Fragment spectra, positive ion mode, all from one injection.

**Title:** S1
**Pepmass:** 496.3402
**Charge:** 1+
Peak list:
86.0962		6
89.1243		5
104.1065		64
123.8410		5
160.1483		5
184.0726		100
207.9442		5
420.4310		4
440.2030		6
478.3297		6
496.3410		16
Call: LPC 16:0, C24H50NO7P, [M+H]+; lysophosphatidylcholine by its class-specific fragments. Retention 2821 s.
Peak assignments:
m/z 496.3410 C24H51NO7P+ (precursor)
m/z 184.0726 C5H15NO4P+
m/z 104.1065 C5H14NO+
m/z 86.0962 C5H12N+

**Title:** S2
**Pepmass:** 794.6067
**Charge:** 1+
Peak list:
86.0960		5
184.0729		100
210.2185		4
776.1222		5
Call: ether phosphatidylcholine; PC O-38:5; C46H84NO7P; [M+H]+. Retention 2822 s.
Peak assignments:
m/z 184.0729 C5H15NO4P+
m/z 86.0960 C5H12N+

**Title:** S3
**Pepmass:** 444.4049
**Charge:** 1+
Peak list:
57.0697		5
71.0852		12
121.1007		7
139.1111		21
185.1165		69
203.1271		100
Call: Likely formula C26H50O4 ([M+NH4]+, ion C26H54NO4+). Class: Fatty Acyls. Retention 2823 s.
Possible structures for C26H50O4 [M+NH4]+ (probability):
bis (2ethylhexyl) sebacate, CCCCC(CC)COC(=O)CCCCCCCCC(=O)OCC(CC)CCCC (22%)
Dioctyl sebacate, CCCCCCCCOC(=O)CCCCCCCCC(=O)OCCCCCCCC (8%)
not listed (70%)
Peak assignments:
m/z 203.1271 C10H19O4+
m/z 185.1165 C10H17O3+
m/z 139.1111 C9H15O+
m/z 121.1007 C9H13+
m/z 71.0852 C5H11+
m/z 57.0697 C4H9+

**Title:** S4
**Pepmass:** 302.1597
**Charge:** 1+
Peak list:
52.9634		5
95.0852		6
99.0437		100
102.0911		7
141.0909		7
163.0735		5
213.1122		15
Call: Composition C14H24NO6+; not identified further. Retention 2823 s.
Peak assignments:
m/z 213.1122 C11H17O4+ (C3H7NO2 lost)
m/z 141.0909 C8H13O2+
m/z 99.0437 C5H7O2+
m/z 95.0852 C7H11+

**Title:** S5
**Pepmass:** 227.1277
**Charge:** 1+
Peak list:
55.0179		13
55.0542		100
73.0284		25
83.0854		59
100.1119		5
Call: Composition C12H19O4+; not identified further. Retention 2824 s.
Peak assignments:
m/z 83.0854 C6H11+
m/z 73.0284 C3H5O2+
m/z 55.0542 C4H7+
m/z 55.0179 C3H3O+

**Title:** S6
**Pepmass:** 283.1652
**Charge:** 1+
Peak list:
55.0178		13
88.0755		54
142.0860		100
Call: Best ion formula, uncertain: C14H23N2O4+. Retention 2824 s.
Peak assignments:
m/z 142.0860 C7H12NO2+
m/z 88.0755 C4H10NO+
m/z 55.0178 C3H3O+

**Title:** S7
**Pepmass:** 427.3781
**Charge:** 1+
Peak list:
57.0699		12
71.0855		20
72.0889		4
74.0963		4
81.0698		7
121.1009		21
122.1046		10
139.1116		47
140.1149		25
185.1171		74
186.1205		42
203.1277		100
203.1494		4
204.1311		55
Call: Likely formula C26H50O4 ([M+H]+, ion C26H51O4+). Class: Fatty Acyls. Retention 2825 s.
Possible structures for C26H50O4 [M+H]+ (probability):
bis (2ethylhexyl) sebacate, CCCCC(CC)COC(=O)CCCCCCCCC(=O)OCC(CC)CCCC (10%)
Dioctyl sebacate, CCCCCCCCOC(=O)CCCCCCCCC(=O)OCCCCCCCC (10%)
bis(6-methylheptyl) decanedioate, CC(C)CCCCCOC(=O)CCCCCCCCC(=O)OCCCCCC(C)C (3%)
not listed (77%)
Peak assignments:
m/z 203.1277 C10H19O4+
m/z 185.1171 C10H17O3+
m/z 139.1116 C9H15O+
m/z 121.1009 C9H13+
m/z 81.0698 C6H9+
m/z 71.0855 C5H11+
m/z 57.0699 C4H9+

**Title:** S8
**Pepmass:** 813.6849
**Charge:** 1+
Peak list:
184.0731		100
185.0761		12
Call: Fragments are those of a sphingomyelin. Mass fits SM 42:2;O2, C47H93N2O6P, as [M+H]+. Sum composition; the individual chains are not resolved. Retention 2829 s.
Peak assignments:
m/z 184.0731 C5H15NO4P+

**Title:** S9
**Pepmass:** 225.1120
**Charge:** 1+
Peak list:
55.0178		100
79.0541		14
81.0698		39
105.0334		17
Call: Composition C12H17O4+; not identified further. Retention 2831 s.
Peak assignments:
m/z 105.0334 C7H5O+
m/z 81.0698 C6H9+
m/z 79.0541 C6H7+
m/z 55.0178 C3H3O+

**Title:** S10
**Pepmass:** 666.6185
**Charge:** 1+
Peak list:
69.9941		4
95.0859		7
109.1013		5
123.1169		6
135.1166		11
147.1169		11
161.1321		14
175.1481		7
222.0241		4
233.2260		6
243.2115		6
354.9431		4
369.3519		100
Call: Lipid: CE 18:2 (C45H76O2, [M+NH4]+). Double-bond position and branching are not determined. Retention 2832 s.
Peak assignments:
m/z 369.3519 C27H45+
m/z 233.2260 C17H29+
m/z 175.1481 C13H19+
m/z 161.1321 C12H17+
m/z 147.1169 C11H15+
m/z 135.1166 C10H15+
m/z 123.1169 C9H15+
m/z 109.1013 C8H13+
m/z 95.0859 C7H11+

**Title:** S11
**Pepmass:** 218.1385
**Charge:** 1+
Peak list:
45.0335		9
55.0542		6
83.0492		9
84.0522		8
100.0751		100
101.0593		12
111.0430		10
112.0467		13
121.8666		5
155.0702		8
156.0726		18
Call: Composition C10H20NO4+; not identified further. Retention 2832 s.
Peak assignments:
m/z 155.0702 C8H11O3+ (C2H9NO lost)
m/z 111.0430 C6H7O2+
m/z 101.0593 C5H9O2+
m/z 100.0751 C5H10NO+
m/z 83.0492 C5H7O+
m/z 55.0542 C4H7+
m/z 45.0335 C2H5O+

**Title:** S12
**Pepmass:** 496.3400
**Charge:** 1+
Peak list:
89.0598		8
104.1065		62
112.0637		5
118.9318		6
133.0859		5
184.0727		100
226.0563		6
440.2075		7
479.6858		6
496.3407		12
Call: Fragments are those of a lysophosphatidylcholine. Mass fits LPC 16:0, C24H50NO7P, as [M+H]+. Retention 2834 s.
Peak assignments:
m/z 496.3407 C24H51NO7P+ (precursor)
m/z 184.0727 C5H15NO4P+
m/z 104.1065 C5H14NO+

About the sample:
Species: Homo sapiens
Instrument: Orbitrap Eclipse
Run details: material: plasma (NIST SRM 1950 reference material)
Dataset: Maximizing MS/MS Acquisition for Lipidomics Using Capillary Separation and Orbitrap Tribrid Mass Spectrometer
